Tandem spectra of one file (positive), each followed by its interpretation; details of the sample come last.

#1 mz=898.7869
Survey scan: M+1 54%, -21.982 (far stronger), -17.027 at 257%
strong (>30%): 601.515 [C39H69O4+] 599.499 [C39H67O4+] 898.786 [C57H104NO6+ (precursor)]
medium (5-30%): 95.085 [C7H11+] 263.235 [C18H31O+] 81.069 [C6H9+] 109.101 [C8H13+] 135.116 [C10H15+] 265.251 [C18H33O+] 600.501 121.101 [C9H13+]
weak (<5%): 123.116 [C9H15+] 339.287 149.131 83.085 163.147 97.101 337.271
Annotation?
Ion C57H104NO6+, likely [M+NH4]+ of C57H100O6; structure open. Likely class: Glycerolipids. (p = 0.99). Eluted at 936 s. Energy setting: 27.

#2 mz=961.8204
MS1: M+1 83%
strong (>30%): 961.813 [C61H110NaO6+ (precursor)]
medium (5-30%): 681.575 621.481 [C39H66NaO4+] 659.593 661.600 662.603
weak (<5%): 605.538 660.597 599.500 106.866 604.532 606.541 95.085 [C7H11+] 81.069 [C6H9+] 106.871 97.100 [C7H13+] 633.567 679.561
What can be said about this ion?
Best ion formula, uncertain: C61H110NaO6+. Eluted at 936 s. Energy setting: 27.

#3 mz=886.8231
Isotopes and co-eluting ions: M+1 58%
strong (>30%): 601.515 [C39H69O4+]
medium (5-30%): 589.558 95.085 [C7H11+] 603.530 [C39H71O4+] 109.101 [C8H13+] 599.497 81.070 [C6H9+] 589.513 [C38H69O4+] 85.101 [C6H13+] 263.235 [C18H31O+] 121.100 [C9H13+] 97.101 [C7H13+] 123.116 [C9H15+]
weak (<5%): 265.251 [C18H33O+] 268.298 [C18H38N+] 587.537 [C39H71O3+] 83.085 [C6H11+] 135.116 [C10H15+]
What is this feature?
Ion C57H108NO5+, likely [M+NH4]+ of C57H104O5; structure open. Likely class: Glycerolipids. (p = 0.95). Eluted at 936 s. Energy setting: 27.

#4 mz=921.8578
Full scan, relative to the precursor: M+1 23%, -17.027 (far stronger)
strong (>30%): 622.574 [C39H76NO4+] 621.569 605.537 620.565 606.542 [C38H72NO4+] 623.584 624.589 [C39H78NO4+]
medium (5-30%): 95.085 [C7H11+] 619.556 [C35H75N2O6+] 604.534 577.508 [C32H69N2O6+] 647.584 648.589 [C41H78NO4+] 81.069 [C6H9+] 97.101 [C7H13+] 578.512 [C36H68NO4+] 109.100 [C8H13+] 576.504
What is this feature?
Ion formula C57H113N2O6+; adduct and structure open. This ion alone may not settle the call. (p = 0.98). Eluted at 938 s. Energy setting: 27.

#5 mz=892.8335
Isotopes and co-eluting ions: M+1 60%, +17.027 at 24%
strong (>30%): 593.546 [C38H73O4+] 591.531 [C38H71O4+] 605.546 [C39H73O4+] 577.516 [C37H69O4+] 619.562 [C40H75O4+]
medium (5-30%): 95.085 [C7H11+] 265.251 [C18H33O+] 109.101 [C8H13+] 97.101 [C7H13+] 81.070 [C6H9+] 83.085 [C6H11+] 563.500 [C36H67O4+] 123.116 [C9H15+] 633.578 [C41H77O4+] 592.535 111.116 [C8H15+]
weak (<5%): 135.116 [C10H15+] 85.101 [C6H13+]
Identity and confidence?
triacylglycerol; TG 53:1; C56H106O6; [M+NH4]+. Eluted at 938 s. Energy setting: 27.

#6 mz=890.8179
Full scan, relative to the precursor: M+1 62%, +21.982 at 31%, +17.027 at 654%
strong (>30%): 591.531 [C38H71O4+] 603.531 [C39H71O4+]
medium (5-30%): 593.546 [C38H73O4+] 617.547 [C40H73O4+] 589.515 [C38H69O4+] 575.500 [C37H67O4+] 95.085 [C7H11+] 265.251 [C18H33O+] 577.516 [C37H69O4+] 81.069 [C6H9+] 109.101 [C8H13+] 97.101 [C7H13+] 83.085 [C6H11+] 123.116 [C9H15+]
weak (<5%): 605.546 [C39H73O4+] 135.116 [C10H15+] 247.240 137.132
What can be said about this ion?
Level 3: TG 53:2 | C56H104O6 | [M+NH4]+. Only the total of carbons and double bonds is known. Eluted at 939 s. Energy setting: 27.

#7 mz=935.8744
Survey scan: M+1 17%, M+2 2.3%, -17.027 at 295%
strong (>30%): 636.590 [C40H78NO4+] 635.585 605.538 [C34H73N2O6+] 634.579 [C40H76NO4+] 577.507 637.600 638.603 [C40H80NO4+] 661.600 606.542 [C38H72NO4+] 662.603 [C42H80NO4+] 578.510 [C36H68NO4+] 576.503 604.535
medium (5-30%): 633.573 95.085 [C7H11+] 660.597 109.101 [C8H13+] 81.069 [C6H9+]
What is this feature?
Ion formula C58H115N2O6+; adduct and structure open. This ion alone may not settle the call. (p = 0.98). Eluted at 941 s. Energy setting: 27.

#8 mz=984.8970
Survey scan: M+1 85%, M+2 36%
strong (>30%): 687.624 [C45H83O4+] 599.500 [C39H67O4+]
medium (5-30%): 95.085 [C7H11+] 263.235 [C18H31O+] 81.070 [C6H9+] 109.101 [C8H13+] 685.609 [C45H81O4+] 123.116 [C9H15+]
weak (<5%): 601.515 [C39H69O4+] 97.101 245.225 657.578 425.396 121.101 629.546 83.085 135.116 93.069
Which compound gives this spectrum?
Lipid: TG 60:4 (C63H114O6, [M+NH4]+). Eluted at 941 s. Energy setting: 27.

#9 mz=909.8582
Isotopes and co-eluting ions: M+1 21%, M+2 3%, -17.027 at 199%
strong (>30%): 607.554 608.559 609.568 610.571 [C38H76NO4+] 579.522 635.584 627.528 606.550 636.587 [C40H78NO4+] 605.546 [C34H73N2O6+] 625.512 580.525 578.519
medium (5-30%): 634.581 95.085 [C7H11+] 603.531 97.101 [C7H13+] 109.101 [C8H13+]
Which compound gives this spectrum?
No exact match. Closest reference: TG 52:0 ([M+NH4]+ 880.8328), shifted by +29.0265 (+CH3N). 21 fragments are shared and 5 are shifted. Likely C56H109NO6, observed as [M+NH4]+. Treat the relationship as a lead only. Eluted at 942 s. Energy setting: 27.

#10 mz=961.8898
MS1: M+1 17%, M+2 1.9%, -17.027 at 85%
strong (>30%): 662.606 [C42H80NO4+] 661.601 [C38H81N2O6+] 603.522 663.615 664.619 [C42H82NO4+] 604.525 [C38H70NO4+] 602.519 660.596
medium (5-30%): 95.085 [C7H11+] 81.069 [C6H9+] 109.101 [C8H13+] 97.101 [C7H13+] 659.593 601.517 [C34H69N2O6+] 123.116 [C9H15+] 266.254 121.100 [C9H13+] 681.575 [C40H77N2O6+]
What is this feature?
Ion formula C60H117N2O6+; adduct and structure open. This ion alone may not settle the call. (p = 0.97). Eluted at 942 s. Energy setting: 27.

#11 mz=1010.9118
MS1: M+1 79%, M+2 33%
strong (>30%): 655.562 [C43H75O4+] 715.655 [C47H87O4+]
medium (5-30%): 261.219 [C18H29O+] 321.313 [C22H41O+] 713.640 [C47H85O4+] 95.085 [C7H11+] 81.069 [C6H9+] 97.101 [C7H13+] 121.100 [C9H13+] 109.101 [C8H13+] 135.116 [C10H15+] 395.349 [C25H47O3+] 123.116 [C9H15+]
weak (<5%): 122.081 [C4H12NO3+] 657.579 [C43H77O4+] 599.502 [C39H67O4+] 149.132 [C11H17+] 83.085
Identity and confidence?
[M+NH4]+ of TG 62:5, C65H116O6 (rule-based lipid annotation). Sum composition; the individual chains are not resolved. Eluted at 943 s. Energy setting: 27.

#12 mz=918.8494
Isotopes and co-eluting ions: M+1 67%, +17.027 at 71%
strong (>30%): 619.562 [C40H75O4+] 603.531 [C39H71O4+] 621.577 [C40H77O4+]
medium (5-30%): 575.500 [C37H67O4+] 645.578 [C42H77O4+] 617.546 [C40H73O4+] 95.085 [C7H11+] 109.101 [C8H13+] 265.251 [C18H33O+] 561.484 [C36H65O4+] 81.069 [C6H9+] 97.101 [C7H13+] 589.515 [C38H69O4+] 631.562 [C41H75O4+] 123.116 [C9H15+] 83.085 [C6H11+] 605.546 [C39H73O4+] 135.116 [C10H15+]
What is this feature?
Level 3: TG 55:2 | C58H108O6 | [M+NH4]+. Only the total of carbons and double bonds is known. Eluted at 944 s. Energy setting: 27.

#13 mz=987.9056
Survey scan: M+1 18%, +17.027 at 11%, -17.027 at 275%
strong (>30%): 689.631 [C40H85N2O6+] 690.634 [C44H84NO4+] 601.506 [C34H69N2O6+] 688.627 600.503 602.509 [C38H68NO4+]
medium (5-30%): 81.069 [C6H9+] 95.085 [C7H11+] 109.101 [C8H13+] 687.621 263.235 [C18H31O+] 599.497 [C34H67N2O6+] 264.239 96.089 123.116 [C9H15+] 97.101 [C7H13+] 121.101 [C9H13+] 137.132 [C10H17+]
What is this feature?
Ion formula C62H119N2O6+; adduct and structure open. This ion alone may not settle the call. (p = 0.97). Eluted at 945 s. Energy setting: 27.

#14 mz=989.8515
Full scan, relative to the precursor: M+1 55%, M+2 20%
strong (>30%): 989.844 [C63H114NaO6+ (precursor)]
medium (5-30%): 709.606 621.481 [C39H66NaO4+] 687.624
weak (<5%): 599.500 109.981 109.985 95.085 [C7H11+] 109.100 [C8H13+] 81.069 [C6H9+] 303.227 [C18H32NaO2+] 707.592 129.101 690.636 137.131 768.310 191.048
Which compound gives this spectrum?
Ion C63H114NaO6+, likely [M+Na]+ of C63H114O6; structure open. Likely class: Glycerolipids. (p = 0.98). Eluted at 947 s. Energy setting: 27.

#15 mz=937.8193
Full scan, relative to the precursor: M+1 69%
strong (>30%): 937.813 [C59H110NaO6+ (precursor)]
medium (5-30%): 597.482 [C37H66NaO4+] 655.559
weak (<5%): 681.575 [C43H78NaO4+] 625.512 [C39H70NaO4+] 657.575 633.577 575.500 635.594 659.593 603.530 653.544 [C41H74NaO4+] 95.085 [C7H11+] 109.100 [C8H13+] 631.561
Annotation?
Ion C59H110NaO6+, likely [M+Na]+ of C59H110O6; structure open. Likely class: Glycerolipids. (p = 0.98). Eluted at 948 s. Energy setting: 27.

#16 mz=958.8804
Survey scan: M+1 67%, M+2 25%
strong (>30%): 601.515 [C39H69O4+] 661.609 [C43H81O4+] 659.594 [C43H79O4+]
medium (5-30%): 95.085 [C7H11+] 81.070 [C6H9+] 265.251 [C18H33O+] 109.101 [C8H13+] 263.235 [C18H31O+] 97.101 [C7H13+] 121.101 [C9H13+] 123.116 [C9H15+] 135.116 [C10H15+] 83.085 [C6H11+]
weak (<5%): 573.485 [C37H65O4+] 397.365 [C25H49O3+] 149.132 [C11H17+] 111.116 [C8H15+] 603.531
What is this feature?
Lipid: TG 58:3 (C61H112O6, [M+NH4]+). Eluted at 949 s. Energy setting: 27.

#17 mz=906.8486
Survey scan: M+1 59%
strong (>30%): 605.547 [C39H73O4+] 607.562 [C39H75O4+] 577.516 [C37H69O4+] 633.578 [C41H77O4+]
medium (5-30%): 95.085 [C7H11+] 265.251 [C18H33O+] 109.101 [C8H13+] 97.101 [C7H13+] 81.070 [C6H9+] 606.551 83.085 [C6H11+] 123.116 [C9H15+]
weak (<5%): 604.535 111.116 [C8H15+] 549.485 [C35H65O4+] 135.116 [C10H15+] 85.101 [C6H13+] 239.236
Best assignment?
triacylglycerol; TG 54:1; C57H108O6; [M+NH4]+. Only the total of carbons and double bonds is known. Eluted at 949 s. Energy setting: 27.

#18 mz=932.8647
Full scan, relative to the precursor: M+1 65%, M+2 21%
strong (>30%): 633.578 [C41H77O4+] 635.594 [C41H79O4+] 575.500 [C37H67O4+] 659.594 [C43H79O4+] 603.531 [C39H71O4+]
medium (5-30%): 631.562 [C41H75O4+] 95.085 [C7H11+] 81.070 [C6H9+] 109.101 [C8H13+] 123.116 [C9H15+] 97.101 [C7H13+] 265.251 [C18H33O+] 263.235 [C18H31O+] 605.546 [C39H73O4+] 83.085 [C6H11+] 111.116 [C8H15+] 135.116 [C10H15+] 121.101 [C9H13+]
Identity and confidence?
Lipid: TG 56:2 (C59H110O6, [M+NH4]+). Eluted at 951 s. Energy setting: 27.

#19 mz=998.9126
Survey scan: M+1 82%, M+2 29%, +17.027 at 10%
strong (>30%): 701.640 [C46H85O4+] 599.500 [C39H67O4+]
medium (5-30%): 95.085 [C7H11+] 263.235 [C18H31O+] 81.070 [C6H9+] 109.101 [C8H13+] 699.623 [C46H83O4+] 123.116 [C9H15+]
weak (<5%): 439.412 [C28H55O3+] 97.101 [C7H13+] 121.101 83.085 135.116 161.131 93.069 163.147 77.959 601.516
Annotation?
Level 3: TG 61:4 | C64H116O6 | [M+NH4]+. Eluted at 954 s. Energy setting: 27.

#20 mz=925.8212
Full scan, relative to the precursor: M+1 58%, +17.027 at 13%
strong (>30%): 925.813 [C58H110NaO6+ (precursor)]
medium (5-30%): 643.558
weak (<5%): 669.575 [C42H78NaO4+] 599.497 [C37H68NaO4+] 627.531 [C39H72NaO4+] 102.867 577.516 613.512 [C38H70NaO4+] 621.580 406.313 605.548 563.498 347.862 641.543 [C40H74NaO4+] 625.594 [C43H77O2+] 406.236 406.347 330.313
What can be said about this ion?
Best ion formula, uncertain: C58H110NaO6+. Eluted at 956 s. Energy setting: 27.

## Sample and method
Organism: Helicoverpa armigera
Instrument: Thermo Fusion Tribrid Orbitrap
Method: positive mode
Material: whole larvae
Time: mid response (12-24 h)
Treatment: artificial diet with rCanPI-7 protease inhibitor
Medium: artificial diet
This injection: sample source: Mid
Study: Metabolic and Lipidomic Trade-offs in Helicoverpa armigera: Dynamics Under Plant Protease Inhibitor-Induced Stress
